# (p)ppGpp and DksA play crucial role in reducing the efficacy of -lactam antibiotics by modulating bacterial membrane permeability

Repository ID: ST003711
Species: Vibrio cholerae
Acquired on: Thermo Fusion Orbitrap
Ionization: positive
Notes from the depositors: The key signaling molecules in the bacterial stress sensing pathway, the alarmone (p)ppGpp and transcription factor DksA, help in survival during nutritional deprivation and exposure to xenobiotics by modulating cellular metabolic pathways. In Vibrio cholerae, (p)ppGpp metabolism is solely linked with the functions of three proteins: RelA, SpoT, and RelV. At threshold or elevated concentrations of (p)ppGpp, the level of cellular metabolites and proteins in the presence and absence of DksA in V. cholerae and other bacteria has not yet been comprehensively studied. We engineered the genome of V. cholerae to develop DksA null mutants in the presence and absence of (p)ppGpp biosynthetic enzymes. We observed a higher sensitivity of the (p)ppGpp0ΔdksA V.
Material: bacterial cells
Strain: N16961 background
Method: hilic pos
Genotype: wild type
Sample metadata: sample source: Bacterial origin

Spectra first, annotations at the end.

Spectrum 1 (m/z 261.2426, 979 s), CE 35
56.9783 24
57.0703 322 C4H9+
59.0495 999 C3H7O+
71.0859 277 C5H11+
78.1123 23
85.1016 227 C6H13+
103.0759 390 C5H11O2+
112.8962 175
121.0860 30
160.9018 31
247.8709 25
256.7303 25
Spectrum 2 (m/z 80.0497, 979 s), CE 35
53.0390 86 C4H5+ (HCN lost)
63.9979 17
72.9100 5
80.0499 999 C5H6N+ (precursor)
Spectrum 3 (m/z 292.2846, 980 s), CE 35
57.0337 35
57.0702 462 C4H9+
59.0495 999 C3H7O+
63.9808 13
69.0703 30
71.0860 506 C5H11+
72.0838 13
83.0858 31
85.1016 411 C6H13+
97.1017 17
99.1172 34
109.9412 14
117.0915 163 C6H13O2+
135.1022 92 C6H15O3+
141.1642 25
146.8091 12
148.1492 13
149.0236 22
160.9020 19
176.8753 15
179.8264 14
Spectrum 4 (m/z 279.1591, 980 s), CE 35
51.9609 14
57.0703 190 C4H9+
58.0169 14
59.0495 252 C3H7O+
60.0527 19
71.0859 89 C5H11+
73.9273 14
85.1015 54 C6H13+
86.1048 19
103.0758 146 C5H11O2+
104.0790 42
121.0288 33
121.0862 31
149.0239 999 C8H5O3+
201.0471 31
219.0573 83
230.0065 15
Spectrum 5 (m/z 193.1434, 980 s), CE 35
52.9712 35
59.0495 999 C3H7O+
102.1080 34
180.1718 43
Spectrum 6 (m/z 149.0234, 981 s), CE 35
65.0388 880 C5H5+ (C3O3 lost)
73.0750 258
100.1087 232
110.9689 243
121.0287 342 C7H5O2+ (CO lost)
149.0238 999 C8H5O3+ (precursor)
Spectrum 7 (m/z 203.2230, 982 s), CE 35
57.9409 43
58.0655 120 C3H8N+
59.9098 41
72.0812 58 C4H10N+
84.0813 479 C5H10N+
112.1126 999
129.1392 596 C7H17N2+ (*CCCCNCCCN)
135.1471 40
203.2244 115 C10H27N4+ (precursor)
Spectrum 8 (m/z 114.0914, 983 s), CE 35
55.0180 6 C3H3O+ (C3H9N lost)
55.0544 9 C4H7+ (C2H5NO lost)
67.0546 22 C5H7+ (CH5NO lost)
68.0497 12 C4H6N+ (C2H6O lost)
69.0703 103 C5H9+ (CH3NO lost)
70.0653 9 C4H8N+ (C2H4O lost)
71.0857 7 C5H11+ (HNCO lost)
72.0810 11 C4H10N+ (C2H2O lost)
79.0546 128 C6H7+ (H2O + NH3 lost)
84.0811 5 C5H10N+ (CH2O lost)
86.0967 14 C5H12N+ (CO lost)
95.0496 16
96.0812 73 C6H10N+ (H2O lost)
97.0653 24 C6H9O+ (NH3 lost)
114.0919 999 C6H12NO+ (precursor)
Spectrum 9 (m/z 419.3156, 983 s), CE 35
57.0702 279 C4H9+
71.0860 553 C5H11+
85.1016 375 C6H13+
112.8960 120
149.0239 999 C8H5O3+
156.9211 62
229.8341 52
230.9309 54
Spectrum 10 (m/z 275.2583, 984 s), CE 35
57.0703 310 C4H9+
59.0495 999 C3H7O+
69.0701 59 C5H9+
71.0859 622 C5H11+
83.0858 30
85.1016 532 C6H13+
97.1016 15
99.1173 19
117.0914 82 C6H13O2+
135.1020 35
Spectrum 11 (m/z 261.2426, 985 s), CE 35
57.0702 362 C4H9+
59.0495 999 C3H7O+
71.0860 272 C5H11+
72.9561 21
85.1015 151 C6H13+
103.0758 339 C5H11O2+
112.8964 160
119.0807 23
160.9021 28
248.8228 27
Spectrum 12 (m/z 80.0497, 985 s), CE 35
53.0389 78 C4H5+ (HCN lost)
63.9980 21
80.0499 999 C5H6N+ (precursor)
Spectrum 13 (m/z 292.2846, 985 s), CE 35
57.0338 22
57.0702 422 C4H9+
59.0495 999 C3H7O+
59.8914 13
63.0188 12
69.0702 38
71.0860 474 C5H11+
82.9987 13
83.0858 17
85.1017 422 C6H13+
94.9734 15
99.1171 35
117.0916 127 C6H13O2+
135.1021 86 C6H15O3+
141.1642 18
165.9041 12
Spectrum 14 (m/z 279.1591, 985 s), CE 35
57.0702 169 C4H9+
59.0495 239 C3H7O+
60.0528 28
70.0228 13
70.8871 15
71.0857 59 C5H11+
85.1014 59 C6H13+
103.0758 155 C5H11O2+
104.0791 33
121.0286 40 C7H5O2+
121.0863 21
149.0239 999 C8H5O3+
200.0576 14
201.0470 56
219.0575 85
234.2537 13
Spectrum 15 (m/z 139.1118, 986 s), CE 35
55.0545 52 C4H7+ (C5H8O lost)
57.0701 71 C4H9+ (C5H6O lost)
69.0339 999 C4H5O+ (C5H10 lost)
83.0495 128 C5H7O+ (C4H8 lost)
89.1195 59
91.0547 77 C7H7+ (C2H8O lost)
93.0448 60
97.0653 100 C6H9O+ (C3H6 lost)
139.1123 775 C9H15O+ (precursor)
Spectrum 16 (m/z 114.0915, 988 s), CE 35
55.0181 6
55.0545 9 C4H7+ (C2H5NO lost)
67.0546 22 C5H7+ (CH5NO lost)
68.0499 21 C4H6N+ (C2H6O lost)
69.0703 125 C5H9+ (CH3NO lost)
71.0493 9 C4H7O+ (C2H5N lost)
71.0858 6
72.0810 14 C4H10N+ (C2H2O lost)
79.0547 158 C6H7+ (H2O + NH3 lost)
86.0969 7 C5H12N+ (CO lost)
95.0497 20
96.0813 80 C6H10N+ (H2O lost)
97.0653 24 C6H9O+ (NH3 lost)
105.0450 6
114.0919 999 C6H12NO+ (precursor)
Spectrum 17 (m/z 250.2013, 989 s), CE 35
57.0339 999 C3H5O+
59.0495 338 C3H7O+
99.0808 76 C6H11O+
115.0755 73 C6H11O2+
157.1227 80 C9H17O2+ (C3H11NO2 lost)
159.8206 54
169.2127 64
176.8758 147
226.1425 59
Spectrum 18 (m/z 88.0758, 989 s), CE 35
52.9213 53
64.9693 55
70.0656 298 C4H8N+ (H2O lost)
88.0762 999 C4H10NO+ (precursor)

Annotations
1 (261.2426): C15H33O3+; most likely C15H32O3 as [M+H]+. No structure assigned. Class: Organooxygen compounds.
Candidates for C15H32O3 [M+H]+, with the chance of each: 1-[2-(2-methoxyethoxy)ethoxy]decane, CCCCCCCCCCOCCOCCOC: 0.45; something else: 0.55
2 (80.0497): Composition C5H6N+; not identified further. Possibly formed in the source.
3 (292.2846): C16H38NO3+; most likely C16H34O3 as [M+NH4]+. No structure assigned.
4 (279.1591): C16H23O4+; most likely C16H22O4 as [M+H]+. No structure assigned. Class: Benzene and substituted derivatives.
Candidates for C16H22O4 [M+H]+, with the chance of each: Octyl hydrogen phthalate, CCCCCCCCOC(=O)c1ccccc1C(=O)O: 0.20; Dibutyl phthalate, CCCCOC(=O)c1ccccc1C(=O)OCCCC: 0.07; Diisobutyl phthalate, CC(C)COC(=O)c1ccccc1C(=O)OCC(C)C: 0.06; something else: 0.67
5 (193.1434): Composition C9H21O4+; not identified further.
6 (149.0234): Composition C8H5O3+; not identified further.
7 (203.2230): C10H26N4, seen as [M+H]+. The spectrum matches Spermine, NCCCNCCCCNCCCN (MSI level 2). Belongs to Organic nitrogen compounds > Organonitrogen compounds.
8 (114.0914): Composition C6H12NO+; not identified further.
9 (419.3156): The ion is best explained as C26H43O4+.
10 (275.2583): C16H35O3+; most likely C16H34O3 as [M+H]+. No structure assigned.
Candidates for C16H34O3 [M+H]+, with the chance of each: 1-(1-decoxypropan-2-yloxy)propan-2-ol, CCCCCCCCCCOCC(C)OCC(C)O: 0.11; CC(C)CCCC(C)CCOCC(C)OCC(C)O (in silico): 0.08; something else: 0.81
11 (261.2426): C15H33O3+; most likely C15H32O3 as [M+H]+. No structure assigned. Class: Organooxygen compounds.
Candidates for C15H32O3 [M+H]+, with the chance of each: 1-[2-(2-methoxyethoxy)ethoxy]decane, CCCCCCCCCCOCCOCCOC: 0.45; something else: 0.55
12 (80.0497): Composition C5H6N+; not identified further.
13 (292.2846): C16H38NO3+; most likely C16H34O3 as [M+NH4]+. No structure assigned.
14 (279.1591): C16H23O4+; most likely C16H22O4 as [M+H]+. No structure assigned.
Candidates for C16H22O4 [M+H]+, with the chance of each: Dibutyl phthalate, CCCCOC(=O)c1ccccc1C(=O)OCCCC: 0.30; Octyl hydrogen phthalate, CCCCCCCCOC(=O)c1ccccc1C(=O)O: 0.08; Diisobutyl phthalate, CC(C)COC(=O)c1ccccc1C(=O)OCC(C)C: 0.06; something else: 0.56
15 (139.1118): Composition C9H15O+; not identified further.
16 (114.0915): Composition C6H12NO+; not identified further.
17 (250.2013): Tentative composition C12H28NO4+.
18 (88.0758): C4H10NO+; most likely C4H9NO as [M+H]+. No structure assigned.
Candidates for C4H9NO [M+H]+, with the chance of each: 2-(1-Aziridinyl)ethanol, OCCN1CC1: 0.32; (1-methylaziridin-2-yl)methanol, CN1CC1CO: 0.06; 1-(methylamino)prop-2-en-1-ol, C=CC(O)NC: 0.04; something else: 0.58
